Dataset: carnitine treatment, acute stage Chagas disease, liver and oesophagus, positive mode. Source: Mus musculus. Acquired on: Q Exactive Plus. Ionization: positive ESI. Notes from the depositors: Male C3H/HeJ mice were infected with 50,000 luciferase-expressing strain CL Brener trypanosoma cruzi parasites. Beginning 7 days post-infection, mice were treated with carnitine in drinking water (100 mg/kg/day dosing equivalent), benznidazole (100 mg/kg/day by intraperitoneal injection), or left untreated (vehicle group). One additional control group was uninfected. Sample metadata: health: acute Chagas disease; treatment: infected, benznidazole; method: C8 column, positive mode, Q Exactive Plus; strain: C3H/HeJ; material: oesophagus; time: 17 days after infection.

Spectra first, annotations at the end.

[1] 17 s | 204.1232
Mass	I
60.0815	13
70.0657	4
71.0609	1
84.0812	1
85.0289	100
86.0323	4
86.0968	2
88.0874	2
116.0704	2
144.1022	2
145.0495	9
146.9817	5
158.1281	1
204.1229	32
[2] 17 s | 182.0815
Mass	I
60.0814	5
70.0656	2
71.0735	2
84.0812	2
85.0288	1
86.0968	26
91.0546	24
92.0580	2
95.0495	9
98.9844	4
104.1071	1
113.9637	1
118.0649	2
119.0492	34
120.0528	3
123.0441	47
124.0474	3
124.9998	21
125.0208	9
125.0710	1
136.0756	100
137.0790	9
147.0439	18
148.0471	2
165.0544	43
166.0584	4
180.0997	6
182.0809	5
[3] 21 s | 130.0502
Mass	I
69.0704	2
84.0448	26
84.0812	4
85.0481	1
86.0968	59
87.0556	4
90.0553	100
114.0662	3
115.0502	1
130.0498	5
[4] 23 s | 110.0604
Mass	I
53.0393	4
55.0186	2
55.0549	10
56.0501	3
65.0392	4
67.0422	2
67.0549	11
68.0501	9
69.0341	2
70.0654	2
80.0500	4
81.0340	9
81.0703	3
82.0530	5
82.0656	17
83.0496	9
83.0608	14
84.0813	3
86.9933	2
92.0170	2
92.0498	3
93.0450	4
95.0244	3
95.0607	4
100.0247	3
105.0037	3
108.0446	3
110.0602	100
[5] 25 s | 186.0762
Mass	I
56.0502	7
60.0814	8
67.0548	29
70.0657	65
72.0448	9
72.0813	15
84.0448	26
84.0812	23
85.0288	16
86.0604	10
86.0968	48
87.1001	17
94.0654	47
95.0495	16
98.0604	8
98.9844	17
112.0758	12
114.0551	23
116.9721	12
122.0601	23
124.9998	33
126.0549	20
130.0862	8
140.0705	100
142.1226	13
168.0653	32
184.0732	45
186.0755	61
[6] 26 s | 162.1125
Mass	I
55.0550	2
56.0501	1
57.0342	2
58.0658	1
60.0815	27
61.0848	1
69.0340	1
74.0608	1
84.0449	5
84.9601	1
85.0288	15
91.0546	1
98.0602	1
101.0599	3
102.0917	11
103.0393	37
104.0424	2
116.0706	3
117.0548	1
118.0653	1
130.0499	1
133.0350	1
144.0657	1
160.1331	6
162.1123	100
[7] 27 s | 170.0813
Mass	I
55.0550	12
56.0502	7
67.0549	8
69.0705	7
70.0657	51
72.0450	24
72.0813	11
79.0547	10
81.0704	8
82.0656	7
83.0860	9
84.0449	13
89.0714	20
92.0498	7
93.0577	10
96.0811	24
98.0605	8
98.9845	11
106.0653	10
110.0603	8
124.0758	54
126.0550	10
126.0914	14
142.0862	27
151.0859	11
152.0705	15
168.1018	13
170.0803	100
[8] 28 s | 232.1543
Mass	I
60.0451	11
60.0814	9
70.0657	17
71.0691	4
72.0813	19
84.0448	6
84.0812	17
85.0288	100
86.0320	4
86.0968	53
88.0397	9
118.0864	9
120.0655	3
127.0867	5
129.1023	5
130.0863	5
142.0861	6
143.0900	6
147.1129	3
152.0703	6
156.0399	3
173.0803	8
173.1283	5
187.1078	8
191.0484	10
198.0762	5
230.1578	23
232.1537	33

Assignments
1 (204.1232): Level 2: Acetylcarnitine | C9H18NO4 | [M]+ | CC(=O)OC(CC(=O)O)C[N+](C)(C)C Shorthand CAR 2:0.
2 (182.0815): The ion is C9H12NO3+.
3 (130.0502): The ion is C5H8NO3+.
Candidates, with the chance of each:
0.30 Pyroglutamic acid, O=C1CCC(C(=O)O)N1 as [M+H]+
0.04 glutamic acid, NC(CCC(=O)O)C(=O)O as [M+H-H2O]+
0.66 something else
4 (110.0604): Fragment formulas: 82.0656 C5H8N+, 81.0340 C5H5O+, 67.0549 C5H7+, 55.0549 C4H7+. The ion is C6H8NO+.
5 (186.0762): Peaks explained: 168.0653 C8H10NO3+, 140.0705 C7H10NO2+, 94.0654 C6H8N+, 86.0968 C5H12N+, 70.0657 C4H8N+, 67.0548 C5H7+. Ion C8H12NO4+; neutral C8H11NO4, RDBE 4; structure open.
6 (162.1125): Neutral formula C7H15NO3 ([M+H]+); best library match Carnitine, SMILES C[N+](C)(C)CC(O)CC(=O)[O-].
7 (170.0813): Fragments: 124.0758 C7H10NO+, 70.0657 C4H8N+. The ion is C8H12NO3+.
8 (232.1543): Lipid: CAR 4:0 (C11H21NO4, [M+H]+). The spectrum gives chain length, not branching or attachment site.
